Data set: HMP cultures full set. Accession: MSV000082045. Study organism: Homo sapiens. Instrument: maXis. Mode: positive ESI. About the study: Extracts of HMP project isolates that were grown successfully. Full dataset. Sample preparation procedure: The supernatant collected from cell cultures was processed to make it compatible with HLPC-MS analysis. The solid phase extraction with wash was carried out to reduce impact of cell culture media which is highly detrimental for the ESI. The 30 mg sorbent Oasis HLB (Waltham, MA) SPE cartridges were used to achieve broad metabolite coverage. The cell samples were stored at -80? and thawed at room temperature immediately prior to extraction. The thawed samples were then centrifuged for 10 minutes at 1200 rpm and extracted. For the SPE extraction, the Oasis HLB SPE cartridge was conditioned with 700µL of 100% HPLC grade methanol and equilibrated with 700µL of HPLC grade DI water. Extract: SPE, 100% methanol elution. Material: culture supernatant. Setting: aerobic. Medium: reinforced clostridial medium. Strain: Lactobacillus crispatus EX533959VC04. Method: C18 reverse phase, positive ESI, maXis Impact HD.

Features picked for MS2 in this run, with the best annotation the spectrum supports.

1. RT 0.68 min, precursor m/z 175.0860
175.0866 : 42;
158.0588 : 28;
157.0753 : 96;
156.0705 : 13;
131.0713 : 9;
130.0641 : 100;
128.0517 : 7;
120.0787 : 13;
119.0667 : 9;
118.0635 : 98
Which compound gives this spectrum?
Composition C10H11N2O+; not identified further. Confidence 1.00.

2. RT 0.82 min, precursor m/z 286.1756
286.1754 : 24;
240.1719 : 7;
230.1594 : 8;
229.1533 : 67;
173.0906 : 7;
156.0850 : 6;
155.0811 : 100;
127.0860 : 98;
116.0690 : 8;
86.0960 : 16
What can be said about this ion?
Likely formula C13H23N3O4 ([M+H]+, ion C13H24N3O4+). Confidence 0.97.
Chance of each structure for C13H23N3O4 [M+H]+: Gly-Pro-Ile, CCC(C)C(NC(=O)C1CCCN1C(=O)CN)C(=O)O 20% | Gly-Pro-Leu, CC(C)CC(NC(=O)C1CCCN1C(=O)CN)C(=O)O 17% | none of these 63%

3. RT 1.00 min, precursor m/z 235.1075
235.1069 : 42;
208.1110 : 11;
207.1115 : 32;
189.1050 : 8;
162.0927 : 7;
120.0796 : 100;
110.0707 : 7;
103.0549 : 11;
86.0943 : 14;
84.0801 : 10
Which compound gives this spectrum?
Likely formula C12H14N2O3 ([M+H]+, ion C12H15N2O3+). Confidence 0.91.

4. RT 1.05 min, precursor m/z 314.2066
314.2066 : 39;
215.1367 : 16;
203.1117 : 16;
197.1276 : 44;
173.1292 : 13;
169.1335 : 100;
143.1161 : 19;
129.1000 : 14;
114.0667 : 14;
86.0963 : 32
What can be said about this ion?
Likely formula C15H27N3O4 ([M+H]+, ion C15H28N3O4+). Confidence 0.92.
Chance of each structure for C15H27N3O4 [M+H]+: Pro-Val-Val, CC(C)C(NC(=O)C(NC(=O)C1CCCN1)C(C)C)C(=O)O 43% | none of these 57%

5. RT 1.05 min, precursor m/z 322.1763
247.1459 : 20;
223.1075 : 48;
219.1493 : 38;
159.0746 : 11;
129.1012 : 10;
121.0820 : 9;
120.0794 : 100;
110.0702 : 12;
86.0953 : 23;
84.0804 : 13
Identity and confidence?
Likely formula C16H23N3O4 ([M+H]+, ion C16H24N3O4+). Confidence 0.94.
Chance of each structure for C16H23N3O4 [M+H]+: Phe-Val-Gly, CC(C)C(NC(=O)C(N)Cc1ccccc1)C(=O)NCC(=O)O 17% | Val-Phe-Gly, CC(C)C(N)C(=O)NC(Cc1ccccc1)C(=O)NCC(=O)O 8% | Phe-Gly-Val, CC(C)C(NC(=O)CNC(=O)C(N)Cc1ccccc1)C(=O)O 4% | none of these 71%

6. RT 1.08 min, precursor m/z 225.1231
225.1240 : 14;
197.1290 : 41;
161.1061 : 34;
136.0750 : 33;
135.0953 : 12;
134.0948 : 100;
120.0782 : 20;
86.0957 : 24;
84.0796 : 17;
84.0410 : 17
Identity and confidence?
Best ion formula, uncertain: C11H17N2O3+. Confidence 0.86.

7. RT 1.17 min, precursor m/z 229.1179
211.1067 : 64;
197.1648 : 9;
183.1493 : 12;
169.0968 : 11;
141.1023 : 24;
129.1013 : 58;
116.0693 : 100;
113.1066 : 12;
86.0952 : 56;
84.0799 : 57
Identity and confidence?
Likely formula C10H16N2O4 ([M+H]+, ion C10H17N2O4+). Confidence 0.96.
Chance of each structure for C10H16N2O4 [M+H]+: CC(C)CC1NC(=O)C(CC(=O)O)NC1=O 20% | none of these 80%

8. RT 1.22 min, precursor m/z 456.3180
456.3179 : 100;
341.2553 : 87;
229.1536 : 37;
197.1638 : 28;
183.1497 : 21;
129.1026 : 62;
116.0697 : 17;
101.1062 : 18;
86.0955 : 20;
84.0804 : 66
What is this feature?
Likely formula C22H41N5O5 ([M+H]+, ion C22H42N5O5+). Confidence 0.96.
Chance of each structure for C22H41N5O5 [M+H]+: CC(C)CC(NC(=O)C(NC(=O)C(N)CCCCN)C(C)C)C(=O)N1CCCC1C(=O)O (in silico) 9% | CCC(C)C(NC(=O)C(NC(=O)C(N)CCCCN)C(C)C)C(=O)N1CCCC1C(=O)O (in silico) 3% | none of these 88%

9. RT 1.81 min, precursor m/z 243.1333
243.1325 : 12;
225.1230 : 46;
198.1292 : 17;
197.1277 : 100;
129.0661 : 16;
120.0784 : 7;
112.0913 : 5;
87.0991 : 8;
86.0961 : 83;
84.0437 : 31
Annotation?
Likely formula C11H18N2O4 ([M+H]+, ion C11H19N2O4+). Confidence 0.81.
Chance of each structure for C11H18N2O4 [M+H]+: 3-(5-butan-2-yl-3,6-dioxopiperazin-2-yl)propanoic acid, CCC(C)C1NC(=O)C(CCC(=O)O)NC1=O 7% | PyroglutamylIsoleucine, CCC(C)C(NC(=O)C1CCC(=O)N1)C(=O)O 6% | Pyroglutamylleucine, CC(C)CC(NC(=O)C1CCC(=O)N1)C(=O)O 5% | none of these 82%

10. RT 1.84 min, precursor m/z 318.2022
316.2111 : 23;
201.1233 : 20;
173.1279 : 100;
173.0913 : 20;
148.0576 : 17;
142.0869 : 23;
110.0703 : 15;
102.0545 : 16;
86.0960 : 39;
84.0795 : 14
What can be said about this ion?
Likely formula C14H27N3O5 ([M+H]+, ion C14H28N3O5+). Confidence 0.94.
Chance of each structure for C14H27N3O5 [M+H]+: Ser-Ile-Val, CCC(C)C(NC(=O)C(N)CO)C(=O)NC(C(=O)O)C(C)C 10% | Ser-Leu-Val, CC(C)CC(NC(=O)C(N)CO)C(=O)NC(C(=O)O)C(C)C 8% | none of these 82%

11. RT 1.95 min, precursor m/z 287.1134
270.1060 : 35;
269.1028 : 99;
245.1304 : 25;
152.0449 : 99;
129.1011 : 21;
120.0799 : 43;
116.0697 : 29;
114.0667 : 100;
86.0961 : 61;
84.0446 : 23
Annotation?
Likely formula C14H14N4O3 ([M+H]+, ion C14H15N4O3+). Confidence 0.72.

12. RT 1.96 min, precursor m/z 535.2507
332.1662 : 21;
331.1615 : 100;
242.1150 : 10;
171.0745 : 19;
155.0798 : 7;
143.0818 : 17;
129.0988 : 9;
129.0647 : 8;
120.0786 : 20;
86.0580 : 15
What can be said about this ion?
Likely formula C24H34N6O8 ([M+H]+, ion C24H35N6O8+). Confidence 0.92.

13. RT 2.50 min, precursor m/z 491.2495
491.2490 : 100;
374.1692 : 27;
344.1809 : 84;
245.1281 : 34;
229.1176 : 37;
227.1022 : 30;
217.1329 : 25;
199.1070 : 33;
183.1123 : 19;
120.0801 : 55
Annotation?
Likely formula C24H34N4O7 ([M+H]+, ion C24H35N4O7+). Confidence 0.98.
Chance of each structure for C24H34N4O7 [M+H]+: CC(C)C(NC(=O)C(CCC(=O)O)NC(=O)C1CCCN1C(=O)C(N)Cc1ccccc1)C(=O)O (in silico) 23% | none of these 77%

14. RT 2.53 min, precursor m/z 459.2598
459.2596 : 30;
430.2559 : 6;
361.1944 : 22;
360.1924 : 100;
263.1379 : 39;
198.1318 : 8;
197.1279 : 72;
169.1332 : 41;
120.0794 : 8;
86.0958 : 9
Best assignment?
Likely formula C24H34N4O5 ([M+H]+, ion C24H35N4O5+). Confidence 0.97.
Chance of each structure for C24H34N4O5 [M+H]+: CC(C)C(N)C(=O)N1CCCC1C(=O)N1CCCC1C(=O)NC(Cc1ccccc1)C(=O)O (in silico) 23% | none of these 77%

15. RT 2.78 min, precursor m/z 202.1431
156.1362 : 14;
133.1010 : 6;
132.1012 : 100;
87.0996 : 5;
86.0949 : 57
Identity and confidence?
Likely formula C10H19NO3 ([M+H]+, ion C10H20NO3+). Class: Carboxylic acids and derivatives. Confidence 0.97.

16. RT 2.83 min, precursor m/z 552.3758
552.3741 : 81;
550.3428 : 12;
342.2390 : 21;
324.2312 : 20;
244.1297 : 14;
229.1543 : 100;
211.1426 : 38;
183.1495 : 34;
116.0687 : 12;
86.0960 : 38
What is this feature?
Likely formula C28H49N5O6 ([M+H]+, ion C28H50N5O6+). Confidence 0.93.
Chance of each structure for C28H49N5O6 [M+H]+: CCC(C)C(N)C(=O)N1CCCC1C(=O)NC(C(=O)N1CCCC1C(=O)NC(C(=O)O)C(C)CC)C(C)CC (in silico) 10% | CC(C)CC(N)C(=O)N1CCCC1C(=O)NC(CC(C)C)C(=O)N1CCCC1C(=O)NC(CC(C)C)C(=O)O 4% | none of these 86%

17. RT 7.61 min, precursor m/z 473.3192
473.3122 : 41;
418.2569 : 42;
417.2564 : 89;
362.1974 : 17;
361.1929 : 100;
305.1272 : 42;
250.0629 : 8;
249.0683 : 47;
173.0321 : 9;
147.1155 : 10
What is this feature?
Likely formula C29H45O3P ([M+H]+, ion C29H46O3P+). Confidence 0.90.
Chance of each structure for C29H45O3P [M+H]+: CC(C)(C)c1ccc(OP(C)(=O)Oc2ccc(C(C)(C)C)cc2C(C)(C)C)c(C(C)(C)C)c1 25% | bis(2,4-ditert-butylphenyl) methyl phosphite, COP(Oc1ccc(C(C)(C)C)cc1C(C)(C)C)Oc1ccc(C(C)(C)C)cc1C(C)(C)C 14% | Cc1cc(C(C)(C)C)c(OP(O)Oc2ccc(C(C)(C)C)cc2C(C)(C)C)c(C(C)(C)C)c1 11% | none of these 50%

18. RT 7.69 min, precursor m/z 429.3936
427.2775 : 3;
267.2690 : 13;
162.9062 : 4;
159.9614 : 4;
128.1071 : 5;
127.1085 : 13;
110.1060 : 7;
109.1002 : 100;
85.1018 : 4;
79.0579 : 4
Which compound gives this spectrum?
Composition C26H53O4+; not identified further. This ion alone may not settle the call. Confidence 0.92.

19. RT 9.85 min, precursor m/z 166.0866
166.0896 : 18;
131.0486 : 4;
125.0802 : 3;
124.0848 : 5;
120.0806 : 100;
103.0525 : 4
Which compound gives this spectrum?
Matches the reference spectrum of Phenylalanine. Formula C9H11NO2, ion [M+H]+, structure NC(Cc1ccccc1)C(=O)O.
